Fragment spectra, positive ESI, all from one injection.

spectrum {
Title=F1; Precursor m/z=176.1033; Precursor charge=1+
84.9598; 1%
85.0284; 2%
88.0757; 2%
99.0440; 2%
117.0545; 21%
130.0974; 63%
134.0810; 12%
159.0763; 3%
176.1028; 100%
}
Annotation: Ion C6H14N3O3+, likely [M+H]+ of C6H13N3O3; structure open. Observed at 19 s.
Assigned peaks: m/z 176.1028 precursor; m/z 159.0763 C6H11N2O3+ (loss of NH3); m/z 134.0810 C5H12NO3+ (loss of CH2N2); m/z 130.0974 C5H12N3O+ (loss of CH2O2); m/z 117.0545 C5H9O3+ (loss of CH5N3)
Chance of each structure for C6H13N3O3 [M+H]+: 5-Guanidino-2-hydroxypentanoic acid, N=C(N)NCCCC(O)C(=O)O 0.25; something else 0.75

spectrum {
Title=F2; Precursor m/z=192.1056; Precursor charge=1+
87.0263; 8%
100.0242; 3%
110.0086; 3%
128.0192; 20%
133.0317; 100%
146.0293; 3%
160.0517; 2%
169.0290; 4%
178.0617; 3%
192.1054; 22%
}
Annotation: Ion formula C8H18NO2S+; adduct and structure open. Observed at 20 s.
Assigned peaks: m/z 192.1054 precursor; m/z 133.0317 C5H9O2S+ (loss of C3H9N); m/z 87.0263 C4H7S+
Chance of each structure for C8H18NO2S [M]+: [(1S)-1-carboxy-3-methylsulfanylpropyl]-trimethylazanium, CSCCC(C(=O)O)[N+](C)(C)C 0.30; something else 0.70

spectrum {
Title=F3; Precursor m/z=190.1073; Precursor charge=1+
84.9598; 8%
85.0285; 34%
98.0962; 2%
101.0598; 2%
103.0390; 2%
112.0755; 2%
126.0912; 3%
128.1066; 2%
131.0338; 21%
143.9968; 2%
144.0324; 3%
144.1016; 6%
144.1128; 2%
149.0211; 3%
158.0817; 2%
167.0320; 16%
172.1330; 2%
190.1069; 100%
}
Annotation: Ion formula C8H16NO4+; adduct and structure open. Observed at 21 s.
Assigned peaks: m/z 190.1069 precursor; m/z 158.0817 C7H12NO3+ (loss of CH4O); m/z 144.1016 C7H14NO2+ (loss of CH2O2); m/z 131.0338 C5H7O4+ (loss of C3H9N); m/z 128.1066 C7H14NO+ (loss of CH2O3); m/z 126.0912 C7H12NO+ (loss of CH2O2 + H2O); m/z 112.0755 C6H10NO+ (loss of C2H6O3); m/z 103.0390 C4H7O3+ (loss of C4H9NO); m/z 101.0598 C5H9O2+ (loss of C3H7NO2); m/z 98.0962 C6H12N+ (loss of C2H4O4); m/z 85.0285 C4H5O2+

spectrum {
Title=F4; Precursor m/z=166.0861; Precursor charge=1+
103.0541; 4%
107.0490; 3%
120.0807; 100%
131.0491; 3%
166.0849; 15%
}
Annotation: Best structure, with high confidence: Phenylalanine, NC(Cc1ccccc1)C(=O)O (C9H11NO2, [M+H]+). Observed at 25 s.
Assigned peaks: m/z 166.0849 precursor; m/z 120.0807 C8H10N+ phenylalanine immonium; m/z 103.0541 C8H7+ (loss of CH5NO2)
Chance of each structure for C9H11NO2 [M+H]+: Phenylalanine, NC(Cc1ccccc1)C(=O)O 0.94; something else 0.06

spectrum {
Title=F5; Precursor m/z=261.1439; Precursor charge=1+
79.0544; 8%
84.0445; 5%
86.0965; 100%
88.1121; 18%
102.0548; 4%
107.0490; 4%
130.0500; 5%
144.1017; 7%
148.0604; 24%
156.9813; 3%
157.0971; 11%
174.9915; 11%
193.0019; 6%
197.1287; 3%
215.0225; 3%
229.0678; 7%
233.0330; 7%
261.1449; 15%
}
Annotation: Ion C11H21N2O5+, likely [M+H]+ of C11H20N2O5; structure open. Observed at 27 s.
Assigned peaks: m/z 261.1449 precursor; m/z 157.0971 C7H13N2O2+; m/z 148.0604 C5H10NO4+; m/z 144.1017 C7H14NO2+; m/z 130.0500 C5H8NO3+; m/z 107.0490 C7H7O+; m/z 88.1121 C5H14N+; m/z 86.0965 C5H12N+; m/z 84.0445 C4H6NO+; m/z 79.0544 C6H7+

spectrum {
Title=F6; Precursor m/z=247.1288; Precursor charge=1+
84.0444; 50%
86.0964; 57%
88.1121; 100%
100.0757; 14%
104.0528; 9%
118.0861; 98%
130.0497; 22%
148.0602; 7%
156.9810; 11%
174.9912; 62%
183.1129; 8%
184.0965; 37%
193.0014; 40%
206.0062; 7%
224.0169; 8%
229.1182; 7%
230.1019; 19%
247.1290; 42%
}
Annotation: Ion C10H19N2O5+, likely [M+H]+ of C10H18N2O5; structure open. Observed at 28 s.
Assigned peaks: m/z 247.1290 precursor; m/z 230.1019 C10H16NO5+ (loss of NH3); m/z 229.1182 C10H17N2O4+ (loss of H2O); m/z 184.0965 C9H14NO3+ (loss of CH5NO2); m/z 183.1129 C9H15N2O2+ (loss of CH2O2 + H2O); m/z 148.0602 C5H10NO4+ (loss of C5H9NO); m/z 130.0497 C5H8NO3+; m/z 118.0861 C5H12NO2+; m/z 100.0757 C5H10NO+; m/z 88.1121 C5H14N+; m/z 86.0964 C5H12N+; m/z 84.0444 C4H6NO+
Chance of each structure for C10H18N2O5 [M+H]+: gamma-glutamylvaline, CC(C)C(NC(=O)CCC(N)C(=O)O)C(=O)O 0.36; 2-amino-5-[[(1S)-1-carboxybutyl]amino]-5-oxopentanoic acid, CCCC(NC(=O)CCC(N)C(=O)O)C(=O)O 0.17; something else 0.47

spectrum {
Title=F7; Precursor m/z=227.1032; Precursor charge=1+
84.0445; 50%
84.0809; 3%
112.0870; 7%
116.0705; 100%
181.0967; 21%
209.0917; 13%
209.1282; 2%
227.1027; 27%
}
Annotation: [M+H]+ of C10H14N2O4. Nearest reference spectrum PyroGlu-Pro, O=C1CCC(C(=O)N2CCCC2C(=O)O)N1; the fit is partial, so an isomer is as likely. Observed at 35 s.
Assigned peaks: m/z 227.1027 precursor; m/z 209.0917 C10H13N2O3+ (loss of H2O); m/z 181.0967 C9H13N2O2+ (loss of CH2O2); m/z 116.0705 C5H10NO2+; m/z 84.0809 C5H10N+; m/z 84.0445 C4H6NO+

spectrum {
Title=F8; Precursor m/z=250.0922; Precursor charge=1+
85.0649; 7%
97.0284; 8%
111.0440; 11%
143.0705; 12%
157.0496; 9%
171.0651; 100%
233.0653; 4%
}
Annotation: Ion C9H16NO7+, likely [M+NH4]+ of C9H12O7; structure open. Observed at 140 s.
Assigned peaks: m/z 233.0653 C9H13O7+ (loss of NH3); m/z 171.0651 C8H11O4+ (loss of CH5NO3); m/z 157.0496 C7H9O4+ (loss of C2H7NO3); m/z 143.0705 C7H11O3+; m/z 111.0440 C6H7O2+; m/z 97.0284 C5H5O2+; m/z 85.0649 C5H9O+

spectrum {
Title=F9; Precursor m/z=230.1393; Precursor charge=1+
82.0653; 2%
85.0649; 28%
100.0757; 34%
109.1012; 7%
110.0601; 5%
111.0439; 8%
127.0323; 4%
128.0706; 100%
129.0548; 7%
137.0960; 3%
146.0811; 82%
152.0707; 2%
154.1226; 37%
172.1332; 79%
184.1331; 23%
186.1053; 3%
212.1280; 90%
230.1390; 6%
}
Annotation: Ion C11H20NO4+, likely [M+H]+ of C11H19NO4; structure open. Observed at 142 s.
Assigned peaks: m/z 230.1390 precursor; m/z 212.1280 C11H18NO3+ (loss of H2O); m/z 184.1331 C10H18NO2+ (loss of CH2O2); m/z 172.1332 C9H18NO2+ (loss of C2H2O2); m/z 154.1226 C9H16NO+ (loss of C2H4O3); m/z 146.0811 C6H12NO3+ (loss of C5H8O); m/z 129.0548 C6H9O3+; m/z 128.0706 C6H10NO2+; m/z 111.0439 C6H7O2+; m/z 110.0601 C6H8NO+; m/z 109.1012 C8H13+; m/z 100.0757 C5H10NO+; m/z 85.0649 C5H9O+

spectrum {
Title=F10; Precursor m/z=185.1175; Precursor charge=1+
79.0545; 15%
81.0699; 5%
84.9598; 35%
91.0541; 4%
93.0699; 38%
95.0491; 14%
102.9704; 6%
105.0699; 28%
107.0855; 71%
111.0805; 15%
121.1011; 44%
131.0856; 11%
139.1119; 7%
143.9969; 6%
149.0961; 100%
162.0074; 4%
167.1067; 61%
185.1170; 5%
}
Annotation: Ion C10H17O3+, likely [M+H]+ of C10H16O3; structure open. Observed at 143 s.
Assigned peaks: m/z 185.1170 precursor; m/z 167.1067 C10H15O2+ (loss of H2O); m/z 149.0961 C10H13O+ (loss of 2 H2O); m/z 139.1119 C9H15O+ (loss of CH2O2); m/z 131.0856 C10H11+ (loss of 3 H2O); m/z 111.0805 C7H11O+ (loss of C3H6O2); m/z 107.0855 C8H11+ (loss of C2H6O3); m/z 105.0699 C8H9+ (loss of C2H8O3); m/z 95.0491 C6H7O+ (loss of C4H10O2); m/z 93.0699 C7H9+ (loss of C3H8O3); m/z 91.0541 C7H7+ (loss of C3H10O3); m/z 81.0699 C6H9+; m/z 79.0545 C6H7+
Chance of each structure for C10H16O3 [M+H]+: 3-isopropenyl-6-oxoheptanoic acid, C=C(C)C(CCC(C)=O)CC(=O)O 0.15; CC(=O)CCCCC1CCC(=O)O1 (in silico) 0.08; something else 0.77

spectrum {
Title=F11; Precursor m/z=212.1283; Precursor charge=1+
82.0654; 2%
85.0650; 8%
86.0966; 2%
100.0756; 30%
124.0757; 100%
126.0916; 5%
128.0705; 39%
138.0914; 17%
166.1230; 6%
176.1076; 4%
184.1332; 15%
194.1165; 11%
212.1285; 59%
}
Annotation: Ion formula C11H18NO3+; adduct and structure open. Observed at 148 s.
Assigned peaks: m/z 212.1285 precursor; m/z 194.1165 C11H16NO2+ (loss of H2O); m/z 184.1332 C10H18NO2+ (loss of CO); m/z 176.1076 C11H14NO+ (loss of 2 H2O); m/z 166.1230 C10H16NO+ (loss of CH2O2); m/z 138.0914 C8H12NO+ (loss of C3H6O2); m/z 128.0705 C6H10NO2+ (loss of C5H8O); m/z 126.0916 C7H12NO+ (loss of C4H6O2); m/z 124.0757 C7H10NO+ (loss of C4H8O2); m/z 100.0756 C5H10NO+; m/z 85.0650 C5H9O+

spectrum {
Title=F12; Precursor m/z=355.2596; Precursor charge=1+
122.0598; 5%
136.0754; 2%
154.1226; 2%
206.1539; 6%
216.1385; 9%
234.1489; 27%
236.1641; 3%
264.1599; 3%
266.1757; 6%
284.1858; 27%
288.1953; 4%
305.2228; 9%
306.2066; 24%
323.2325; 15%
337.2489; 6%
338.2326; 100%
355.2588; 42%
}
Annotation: Ion C19H35N2O4+, likely [M+H]+ of C19H34N2O4; structure open. Observed at 154 s.
Assigned peaks: m/z 355.2588 precursor; m/z 338.2326 C19H32NO4+ (loss of NH3); m/z 337.2489 C19H33N2O3+ (loss of H2O); m/z 323.2325 C18H31N2O3+ (loss of CH4O); m/z 306.2066 C18H28NO3+ (loss of CH7NO); m/z 305.2228 C18H29N2O2+ (loss of CH6O2); m/z 288.1953 C18H26NO2+ (loss of CH9NO2); m/z 284.1858 C15H26NO4+ (loss of C4H9N); m/z 266.1757 C15H24NO3+ (loss of C4H11NO); m/z 206.1539 C13H20NO+; m/z 122.0598 C7H8NO+

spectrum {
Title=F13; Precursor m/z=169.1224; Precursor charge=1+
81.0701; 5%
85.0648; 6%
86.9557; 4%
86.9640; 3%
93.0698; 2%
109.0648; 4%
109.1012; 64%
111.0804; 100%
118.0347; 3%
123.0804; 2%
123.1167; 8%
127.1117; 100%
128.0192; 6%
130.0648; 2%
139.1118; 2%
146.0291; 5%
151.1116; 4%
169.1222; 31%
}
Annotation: Ion formula C10H17O2+; adduct and structure open. Observed at 156 s.
Assigned peaks: m/z 169.1222 precursor; m/z 151.1116 C10H15O+ (loss of H2O); m/z 127.1117 C8H15O+ (loss of C2H2O); m/z 123.1167 C9H15+ (loss of CH2O2); m/z 111.0804 C7H11O+ (loss of C3H6O); m/z 109.1012 C8H13+ (loss of C2H4O2); m/z 109.0648 C7H9O+ (loss of C3H8O); m/z 85.0648 C5H9O+ (loss of C5H8O); m/z 81.0701 C6H9+ (loss of C4H8O2)

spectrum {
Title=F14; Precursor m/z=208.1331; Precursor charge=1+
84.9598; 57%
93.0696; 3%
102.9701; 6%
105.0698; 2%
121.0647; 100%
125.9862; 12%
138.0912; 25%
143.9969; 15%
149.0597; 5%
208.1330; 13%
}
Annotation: Ion formula C12H18NO2+; adduct and structure open. Observed at 163 s.
Assigned peaks: m/z 208.1330 precursor; m/z 149.0597 C9H9O2+ (loss of C3H9N); m/z 138.0912 C8H12NO+ (loss of C4H6O); m/z 121.0647 C8H9O+ (loss of C4H9NO)

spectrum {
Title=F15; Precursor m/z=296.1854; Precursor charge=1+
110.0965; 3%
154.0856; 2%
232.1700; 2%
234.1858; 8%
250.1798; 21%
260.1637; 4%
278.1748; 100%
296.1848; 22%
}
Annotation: Ion formula C16H26NO4+; adduct and structure open. Observed at 164 s.
Assigned peaks: m/z 296.1848 precursor; m/z 278.1748 C16H24NO3+ (loss of H2O); m/z 260.1637 C16H22NO2+ (loss of 2 H2O); m/z 250.1798 C15H24NO2+ (loss of CH2O2); m/z 234.1858 C15H24NO+ (loss of CH2O3)
Chance of each structure for C16H25NO4 [M+H]+: CC(C)C1C(O)OC(=O)C1C1CCC2CN(C)C(=O)C21C 0.08; CCCCCCCC1C(C(=O)O)=C(C)NC(C)=C1C(=O)O 0.06; something else 0.86

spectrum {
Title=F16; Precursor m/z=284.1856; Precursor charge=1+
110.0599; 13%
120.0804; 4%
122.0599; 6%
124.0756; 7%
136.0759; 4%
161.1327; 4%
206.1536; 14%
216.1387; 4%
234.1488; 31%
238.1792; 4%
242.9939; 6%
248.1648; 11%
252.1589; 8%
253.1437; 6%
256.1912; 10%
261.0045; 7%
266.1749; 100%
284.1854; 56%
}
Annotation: Ion formula C15H26NO4+; adduct and structure open. Observed at 171 s.
Assigned peaks: m/z 284.1854 precursor; m/z 266.1749 C15H24NO3+ (loss of H2O); m/z 256.1912 C14H26NO3+ (loss of CO); m/z 253.1437 C14H21O4+ (loss of CH5N); m/z 252.1589 C14H22NO3+ (loss of CH4O); m/z 248.1648 C15H22NO2+ (loss of 2 H2O); m/z 238.1792 C14H24NO2+ (loss of CH2O2); m/z 234.1488 C14H20NO2+ (loss of CH6O2); m/z 216.1387 C14H18NO+ (loss of CH8O3); m/z 206.1536 C13H20NO+ (loss of C2H6O3); m/z 124.0756 C7H10NO+; m/z 122.0599 C7H8NO+; m/z 110.0599 C6H8NO+

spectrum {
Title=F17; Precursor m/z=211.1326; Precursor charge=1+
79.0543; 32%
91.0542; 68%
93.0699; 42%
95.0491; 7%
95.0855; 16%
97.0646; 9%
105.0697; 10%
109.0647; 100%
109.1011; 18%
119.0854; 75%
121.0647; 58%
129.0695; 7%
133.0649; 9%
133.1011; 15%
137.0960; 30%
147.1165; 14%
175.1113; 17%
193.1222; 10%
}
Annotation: Ion C12H19O3+, likely [M+H]+ of C12H18O3; structure open. Observed at 171 s.
Assigned peaks: m/z 193.1222 C12H17O2+ (loss of H2O); m/z 175.1113 C12H15O+ (loss of 2 H2O); m/z 147.1165 C11H15+ (loss of CH2O2 + H2O); m/z 137.0960 C9H13O+ (loss of C3H6O2); m/z 133.1011 C10H13+ (loss of C2H6O3); m/z 133.0649 C9H9O+ (loss of C3H10O2); m/z 129.0695 C10H9+ (loss of C2H10O3); m/z 121.0647 C8H9O+ (loss of C4H10O2); m/z 119.0854 C9H11+ (loss of C3H8O3); m/z 109.1011 C8H13+; m/z 109.0647 C7H9O+; m/z 105.0697 C8H9+; m/z 97.0646 C6H9O+; m/z 95.0855 C7H11+; m/z 95.0491 C6H7O+; m/z 93.0699 C7H9+; m/z 91.0542 C7H7+; m/z 79.0543 C6H7+

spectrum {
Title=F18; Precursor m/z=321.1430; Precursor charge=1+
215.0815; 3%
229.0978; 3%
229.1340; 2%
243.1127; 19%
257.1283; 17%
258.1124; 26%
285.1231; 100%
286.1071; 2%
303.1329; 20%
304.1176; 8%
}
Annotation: Ion C16H21N2O5+, likely [M+H]+ of C16H20N2O5; structure open. Observed at 172 s.
Assigned peaks: m/z 304.1176 C16H18NO5+ (loss of NH3); m/z 303.1329 C16H19N2O4+ (loss of H2O); m/z 285.1231 C16H17N2O3+ (loss of 2 H2O); m/z 258.1124 C15H16NO3+ (loss of CH5NO2); m/z 257.1283 C15H17N2O2+ (loss of CH2O2 + H2O); m/z 243.1127 C14H15N2O2+ (loss of C2H6O3)

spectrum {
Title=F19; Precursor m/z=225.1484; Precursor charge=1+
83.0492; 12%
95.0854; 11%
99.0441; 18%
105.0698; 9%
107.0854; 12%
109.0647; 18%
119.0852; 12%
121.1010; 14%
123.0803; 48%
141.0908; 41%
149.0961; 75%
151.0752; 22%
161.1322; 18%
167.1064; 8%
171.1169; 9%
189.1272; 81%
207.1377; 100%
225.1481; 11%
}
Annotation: Ion C13H21O3+, likely [M+H]+ of C13H20O3; structure open. Observed at 173 s.
Assigned peaks: m/z 225.1481 precursor; m/z 207.1377 C13H19O2+ (loss of H2O); m/z 189.1272 C13H17O+ (loss of 2 H2O); m/z 171.1169 C13H15+ (loss of 3 H2O); m/z 167.1064 C10H15O2+ (loss of C3H6O); m/z 161.1322 C12H17+ (loss of CH2O2 + H2O); m/z 151.0752 C9H11O2+ (loss of C4H10O); m/z 149.0961 C10H13O+ (loss of C3H8O2); m/z 141.0908 C8H13O2+ (loss of C5H8O); m/z 123.0803 C8H11O+; m/z 119.0852 C9H11+; m/z 109.0647 C7H9O+; m/z 107.0854 C8H11+; m/z 105.0698 C8H9+; m/z 99.0441 C5H7O2+; m/z 95.0854 C7H11+; m/z 83.0492 C5H7O+

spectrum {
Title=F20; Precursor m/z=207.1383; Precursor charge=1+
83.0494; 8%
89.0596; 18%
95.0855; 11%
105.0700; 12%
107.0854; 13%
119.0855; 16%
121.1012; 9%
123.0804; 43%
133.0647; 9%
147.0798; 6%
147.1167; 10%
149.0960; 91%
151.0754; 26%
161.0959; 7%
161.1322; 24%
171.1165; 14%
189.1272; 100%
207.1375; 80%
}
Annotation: Ion formula C13H19O2+; adduct and structure open. Possibly an in-source product of F19. Observed at 173 s.
Assigned peaks: m/z 207.1375 precursor; m/z 189.1272 C13H17O+ (loss of H2O); m/z 171.1165 C13H15+ (loss of 2 H2O); m/z 161.1322 C12H17+ (loss of CH2O2); m/z 161.0959 C11H13O+ (loss of C2H6O); m/z 151.0754 C9H11O2+ (loss of C4H8); m/z 149.0960 C10H13O+ (loss of C3H6O); m/z 147.1167 C11H15+ (loss of C2H4O2); m/z 147.0798 C10H11O+ (loss of C3H8O); m/z 133.0647 C9H9O+ (loss of C4H10O); m/z 123.0804 C8H11O+ (loss of C5H8O); m/z 119.0855 C9H11+ (loss of C4H8O2); m/z 107.0854 C8H11+; m/z 105.0700 C8H9+; m/z 95.0855 C7H11+; m/z 83.0494 C5H7O+

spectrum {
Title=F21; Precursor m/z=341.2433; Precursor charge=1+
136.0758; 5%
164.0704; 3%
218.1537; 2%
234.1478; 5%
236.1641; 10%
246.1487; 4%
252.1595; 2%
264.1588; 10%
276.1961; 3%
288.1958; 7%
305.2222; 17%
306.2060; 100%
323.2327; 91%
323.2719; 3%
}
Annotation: Ion formula C18H33N2O4+; adduct and structure open. Observed at 173 s.
Assigned peaks: m/z 323.2327 C18H31N2O3+ (loss of H2O); m/z 306.2060 C18H28NO3+ (loss of H2O + NH3); m/z 305.2222 C18H29N2O2+ (loss of 2 H2O); m/z 288.1958 C18H26NO2+ (loss of 2 H2O + NH3); m/z 264.1588 C15H22NO3+ (loss of C3H11NO); m/z 246.1487 C15H20NO2+ (loss of C3H13NO2); m/z 236.1641 C14H22NO2+; m/z 136.0758 C8H10NO+

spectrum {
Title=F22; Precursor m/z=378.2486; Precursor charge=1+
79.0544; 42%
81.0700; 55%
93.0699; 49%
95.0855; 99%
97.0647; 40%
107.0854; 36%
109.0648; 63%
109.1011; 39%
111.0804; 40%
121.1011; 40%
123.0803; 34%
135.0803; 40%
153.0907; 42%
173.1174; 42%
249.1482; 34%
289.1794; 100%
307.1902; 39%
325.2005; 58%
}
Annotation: Ion C18H36NO7+, likely [M+NH4]+ of C18H32O7; structure open. Observed at 174 s.
Assigned peaks: m/z 325.2005 C18H29O5+ (loss of 2 H2O + NH3); m/z 307.1902 C18H27O4+ (loss of H9NO3); m/z 289.1794 C18H25O3+ (loss of H11NO4); m/z 249.1482 C15H21O3+; m/z 173.1174 C9H17O3+; m/z 153.0907 C9H13O2+; m/z 135.0803 C9H11O+; m/z 123.0803 C8H11O+; m/z 111.0804 C7H11O+; m/z 109.1011 C8H13+; m/z 109.0648 C7H9O+; m/z 107.0854 C8H11+; m/z 97.0647 C6H9O+; m/z 95.0855 C7H11+; m/z 93.0699 C7H9+; m/z 81.0700 C6H9+; m/z 79.0544 C6H7+

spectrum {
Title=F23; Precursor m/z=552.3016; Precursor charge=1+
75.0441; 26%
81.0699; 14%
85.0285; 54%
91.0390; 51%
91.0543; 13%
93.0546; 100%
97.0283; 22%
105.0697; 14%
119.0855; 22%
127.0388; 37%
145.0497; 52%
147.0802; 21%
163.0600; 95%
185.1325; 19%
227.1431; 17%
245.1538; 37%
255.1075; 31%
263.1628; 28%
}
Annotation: Ion C25H46NO12+, likely [M+NH4]+ of C25H42O12; structure open. Observed at 174 s.
Assigned peaks: m/z 255.1075 C9H19O8+; m/z 245.1538 C16H21O2+; m/z 227.1431 C16H19O+; m/z 185.1325 C14H17+; m/z 163.0600 C6H11O5+; m/z 147.0802 C10H11O+; m/z 145.0497 C6H9O4+; m/z 127.0388 C6H7O3+; m/z 119.0855 C9H11+; m/z 105.0697 C8H9+; m/z 97.0283 C5H5O2+; m/z 93.0546 C3H9O3+; m/z 91.0543 C7H7+; m/z 91.0390 C3H7O3+; m/z 85.0285 C4H5O2+; m/z 81.0699 C6H9+; m/z 75.0441 C3H7O2+

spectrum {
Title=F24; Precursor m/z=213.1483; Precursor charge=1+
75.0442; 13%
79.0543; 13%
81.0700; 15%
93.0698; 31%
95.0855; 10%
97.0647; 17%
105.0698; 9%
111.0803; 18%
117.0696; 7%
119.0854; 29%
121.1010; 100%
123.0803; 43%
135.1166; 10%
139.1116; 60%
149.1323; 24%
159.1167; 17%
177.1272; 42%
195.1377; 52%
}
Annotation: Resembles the [M+H-H2O]+ spectrum of Sebacic acid (O=C(O)CCCCCCCCC(=O)O, m/z 185.1172); the precursor differs by +C2H4. That gives C12H21O3+. Treat the relationship as a lead only. Observed at 178 s.
Assigned peaks: m/z 195.1377 C12H19O2+ (loss of H2O); m/z 177.1272 C12H17O+ (loss of 2 H2O); m/z 159.1167 C12H15+ (loss of 3 H2O); m/z 149.1323 C11H17+ (loss of CH2O2 + H2O); m/z 139.1116 C9H15O+ (loss of C3H6O2); m/z 135.1166 C10H15+ (loss of C2H6O3); m/z 119.0854 C9H11+ (loss of C3H10O3); m/z 111.0803 C7H11O+; m/z 97.0647 C6H9O+; m/z 95.0855 C7H11+; m/z 93.0698 C7H9+; m/z 81.0700 C6H9+; m/z 79.0543 C6H7+

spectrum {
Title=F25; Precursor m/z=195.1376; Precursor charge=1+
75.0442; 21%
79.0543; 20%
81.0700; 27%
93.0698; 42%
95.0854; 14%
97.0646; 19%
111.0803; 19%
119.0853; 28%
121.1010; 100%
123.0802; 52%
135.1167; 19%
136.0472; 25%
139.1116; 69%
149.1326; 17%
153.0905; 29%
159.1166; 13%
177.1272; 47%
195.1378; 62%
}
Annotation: Ion formula C12H19O2+; adduct and structure open. Observed at 178 s.
Assigned peaks: m/z 195.1378 precursor; m/z 177.1272 C12H17O+ (loss of H2O); m/z 159.1166 C12H15+ (loss of 2 H2O); m/z 153.0905 C9H13O2+ (loss of C3H6); m/z 149.1326 C11H17+ (loss of CH2O2); m/z 139.1116 C9H15O+ (loss of C3H4O); m/z 135.1167 C10H15+ (loss of C2H4O2); m/z 123.0802 C8H11O+ (loss of C4H8O); m/z 119.0853 C9H11+ (loss of C3H8O2); m/z 111.0803 C7H11O+ (loss of C5H8O); m/z 97.0646 C6H9O+ (loss of C6H10O); m/z 95.0854 C7H11+; m/z 93.0698 C7H9+; m/z 81.0700 C6H9+; m/z 79.0543 C6H7+; m/z 75.0442 C3H7O2+

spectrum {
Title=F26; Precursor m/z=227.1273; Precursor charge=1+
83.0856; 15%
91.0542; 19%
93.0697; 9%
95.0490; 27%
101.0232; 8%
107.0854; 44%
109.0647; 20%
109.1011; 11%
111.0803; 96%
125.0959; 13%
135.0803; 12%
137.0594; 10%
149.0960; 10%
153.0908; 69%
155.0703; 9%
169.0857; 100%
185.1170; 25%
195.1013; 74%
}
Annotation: Ion C12H19O4+, likely [M+H]+ of C12H18O4; structure open. Observed at 179 s.
Assigned peaks: m/z 195.1013 C11H15O3+ (loss of CH4O); m/z 185.1170 C10H17O3+ (loss of C2H2O); m/z 169.0857 C9H13O3+ (loss of C3H6O); m/z 155.0703 C8H11O3+ (loss of C4H8O); m/z 153.0908 C9H13O2+ (loss of C3H6O2); m/z 149.0960 C10H13O+ (loss of C2H6O3); m/z 137.0594 C8H9O2+ (loss of C4H10O2); m/z 135.0803 C9H11O+ (loss of C3H8O3); m/z 125.0959 C8H13O+; m/z 111.0803 C7H11O+; m/z 109.1011 C8H13+; m/z 109.0647 C7H9O+; m/z 107.0854 C8H11+; m/z 101.0232 C4H5O3+; m/z 95.0490 C6H7O+; m/z 93.0697 C7H9+; m/z 91.0542 C7H7+; m/z 83.0856 C6H11+

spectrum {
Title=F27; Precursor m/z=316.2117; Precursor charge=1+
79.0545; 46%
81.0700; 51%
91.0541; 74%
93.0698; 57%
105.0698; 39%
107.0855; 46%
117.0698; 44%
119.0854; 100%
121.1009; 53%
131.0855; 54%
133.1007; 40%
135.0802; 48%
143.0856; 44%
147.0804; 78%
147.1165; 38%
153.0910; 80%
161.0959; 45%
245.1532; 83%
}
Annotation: Ion C16H30NO5+, likely [M+NH4]+ of C16H26O5; structure open. Observed at 180 s.
Assigned peaks: m/z 245.1532 C16H21O2+ (loss of H9NO3); m/z 161.0959 C11H13O+; m/z 153.0910 C9H13O2+; m/z 147.1165 C11H15+; m/z 147.0804 C10H11O+; m/z 143.0856 C11H11+; m/z 135.0802 C9H11O+; m/z 133.1007 C10H13+; m/z 131.0855 C10H11+; m/z 119.0854 C9H11+; m/z 117.0698 C9H9+; m/z 107.0855 C8H11+; m/z 105.0698 C8H9+; m/z 93.0698 C7H9+; m/z 91.0541 C7H7+; m/z 81.0700 C6H9+; m/z 79.0545 C6H7+

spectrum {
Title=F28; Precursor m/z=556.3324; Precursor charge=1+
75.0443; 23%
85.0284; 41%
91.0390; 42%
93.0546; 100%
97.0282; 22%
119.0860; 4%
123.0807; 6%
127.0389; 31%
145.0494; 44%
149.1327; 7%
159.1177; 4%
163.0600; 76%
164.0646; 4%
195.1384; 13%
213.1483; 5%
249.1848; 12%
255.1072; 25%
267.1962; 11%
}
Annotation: Ion C25H50NO12+, likely [M+NH4]+ of C25H46O12; structure open. Observed at 181 s.
Assigned peaks: m/z 267.1962 C16H27O3+; m/z 255.1072 C9H19O8+; m/z 249.1848 C16H25O2+; m/z 213.1483 C12H21O3+; m/z 195.1384 C12H19O2+; m/z 163.0600 C6H11O5+; m/z 149.1327 C11H17+; m/z 145.0494 C6H9O4+; m/z 127.0389 C6H7O3+; m/z 123.0807 C8H11O+; m/z 119.0860 C9H11+; m/z 97.0282 C5H5O2+; m/z 93.0546 C3H9O3+; m/z 91.0390 C3H7O3+; m/z 85.0284 C4H5O2+; m/z 75.0443 C3H7O2+

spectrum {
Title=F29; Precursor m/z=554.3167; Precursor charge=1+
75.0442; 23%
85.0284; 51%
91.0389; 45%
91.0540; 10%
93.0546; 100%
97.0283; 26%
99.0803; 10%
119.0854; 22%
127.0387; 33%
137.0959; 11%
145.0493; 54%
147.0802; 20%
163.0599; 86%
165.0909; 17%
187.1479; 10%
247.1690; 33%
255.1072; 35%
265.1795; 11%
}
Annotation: Ion C25H48NO12+, likely [M+NH4]+ of C25H44O12; structure open. Observed at 183 s.
Assigned peaks: m/z 265.1795 C16H25O3+; m/z 255.1072 C9H19O8+; m/z 247.1690 C16H23O2+; m/z 187.1479 C14H19+; m/z 165.0909 C10H13O2+; m/z 163.0599 C6H11O5+; m/z 147.0802 C10H11O+; m/z 145.0493 C6H9O4+; m/z 137.0959 C9H13O+; m/z 127.0387 C6H7O3+; m/z 119.0854 C9H11+; m/z 99.0803 C6H11O+; m/z 97.0283 C5H5O2+; m/z 93.0546 C3H9O3+; m/z 91.0540 C7H7+; m/z 91.0389 C3H7O3+; m/z 85.0284 C4H5O2+; m/z 75.0442 C3H7O2+

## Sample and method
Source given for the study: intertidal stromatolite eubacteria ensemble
Mass spectrometer: Q Exactive
Preparation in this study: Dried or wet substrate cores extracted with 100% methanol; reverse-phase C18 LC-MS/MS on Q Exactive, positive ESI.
Time: day 2
Extract: methanol (100%)
Setting: Middle of pool
Material: stromatolite substrate core
Core depth: middle
Method: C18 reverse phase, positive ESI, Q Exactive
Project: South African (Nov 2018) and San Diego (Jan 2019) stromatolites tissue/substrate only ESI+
